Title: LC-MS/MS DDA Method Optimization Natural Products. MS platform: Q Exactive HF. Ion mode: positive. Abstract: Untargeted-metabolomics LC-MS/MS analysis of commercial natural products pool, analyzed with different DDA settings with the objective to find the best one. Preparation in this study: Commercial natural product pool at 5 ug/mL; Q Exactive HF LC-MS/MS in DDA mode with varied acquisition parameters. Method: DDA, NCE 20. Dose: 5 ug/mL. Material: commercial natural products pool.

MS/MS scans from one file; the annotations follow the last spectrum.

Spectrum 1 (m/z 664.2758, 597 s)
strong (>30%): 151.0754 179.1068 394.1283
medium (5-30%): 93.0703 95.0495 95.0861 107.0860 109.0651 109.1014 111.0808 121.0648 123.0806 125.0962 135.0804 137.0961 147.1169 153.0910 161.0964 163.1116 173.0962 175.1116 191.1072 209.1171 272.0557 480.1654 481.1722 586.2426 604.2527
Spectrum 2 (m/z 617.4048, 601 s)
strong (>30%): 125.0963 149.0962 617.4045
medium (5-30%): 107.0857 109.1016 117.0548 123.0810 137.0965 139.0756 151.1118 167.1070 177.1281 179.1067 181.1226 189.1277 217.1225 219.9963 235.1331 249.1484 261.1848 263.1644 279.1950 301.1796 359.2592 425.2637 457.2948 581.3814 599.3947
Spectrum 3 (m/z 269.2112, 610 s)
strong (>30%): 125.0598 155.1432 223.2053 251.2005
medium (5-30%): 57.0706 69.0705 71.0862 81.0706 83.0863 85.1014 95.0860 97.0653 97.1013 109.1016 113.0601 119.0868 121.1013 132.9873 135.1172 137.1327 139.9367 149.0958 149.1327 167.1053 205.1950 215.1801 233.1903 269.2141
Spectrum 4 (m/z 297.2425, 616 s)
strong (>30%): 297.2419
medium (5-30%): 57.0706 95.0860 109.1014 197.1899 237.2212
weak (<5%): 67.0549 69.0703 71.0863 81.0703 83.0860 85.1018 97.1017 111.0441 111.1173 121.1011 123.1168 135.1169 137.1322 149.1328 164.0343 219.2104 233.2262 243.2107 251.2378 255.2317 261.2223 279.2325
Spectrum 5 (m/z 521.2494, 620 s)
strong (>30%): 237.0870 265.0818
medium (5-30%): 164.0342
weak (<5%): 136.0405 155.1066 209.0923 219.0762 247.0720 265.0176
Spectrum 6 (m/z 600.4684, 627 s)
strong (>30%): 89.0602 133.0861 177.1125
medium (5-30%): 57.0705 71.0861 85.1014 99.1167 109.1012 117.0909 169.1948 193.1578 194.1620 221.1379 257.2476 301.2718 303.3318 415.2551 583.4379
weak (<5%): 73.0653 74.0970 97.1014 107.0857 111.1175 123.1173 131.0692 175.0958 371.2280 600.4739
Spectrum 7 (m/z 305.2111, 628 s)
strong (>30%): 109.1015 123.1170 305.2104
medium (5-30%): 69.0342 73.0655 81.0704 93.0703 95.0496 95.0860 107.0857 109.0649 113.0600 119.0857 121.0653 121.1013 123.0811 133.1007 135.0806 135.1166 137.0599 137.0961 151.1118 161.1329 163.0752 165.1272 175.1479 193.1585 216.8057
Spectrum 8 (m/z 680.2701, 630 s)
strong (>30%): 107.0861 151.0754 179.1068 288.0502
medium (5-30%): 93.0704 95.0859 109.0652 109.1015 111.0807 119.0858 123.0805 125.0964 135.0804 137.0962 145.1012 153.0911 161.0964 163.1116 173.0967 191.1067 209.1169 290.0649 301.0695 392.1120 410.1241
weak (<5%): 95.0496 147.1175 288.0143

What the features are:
1 (664.2758): Ion formula C36H42NO11+; adduct and structure open.
2 (617.4048): Ion formula C36H57O8+; adduct and structure open. Estimated probability 0.98.
3 (269.2112): Ion formula C16H29O3+; adduct and structure open.
4 (297.2425): Ion formula C18H33O3+; adduct and structure open. Estimated probability 1.00.
5 (521.2494): Peaks explained: 265.0818 C12H13N2O5+, 237.0870 C11H13N2O4+. Putatively Antimycin A3 (C26H36N2O9, [M+H]+): C(C)(C)CC(=O)OC1C(C)OC(=O)C(NC(=O)c2cccc(NC=O)c2O)C(C)OC(=O)C1CCCC. Compound class: Benzenoids / Benzene and substituted derivatives.
6 (600.4684): C30H62O10, seen as [M+NH4]+. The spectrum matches Polidocanol, CCCCCCCCCCCCOCCOCCOCCOCCOCCOCCOCCOCCOCCO (MSI level 2). Chain, branch and double-bond positions are not determined. Belongs to Organooxygen compounds.
7 (305.2111): Ion formula C19H29O3+; adduct and structure open. Estimated probability 1.00.
8 (680.2701): Assigned ions: 288.0502 C14H10NO6+, 191.1067 C12H15O2+, 179.1068 C11H15O2+, 151.0754 C9H11O2+, 123.0805 C8H11O+, 107.0861 C8H11+. Ion formula C36H42NO12+; adduct and structure open. Likely class: Naphthofurans. Estimated probability 0.92.
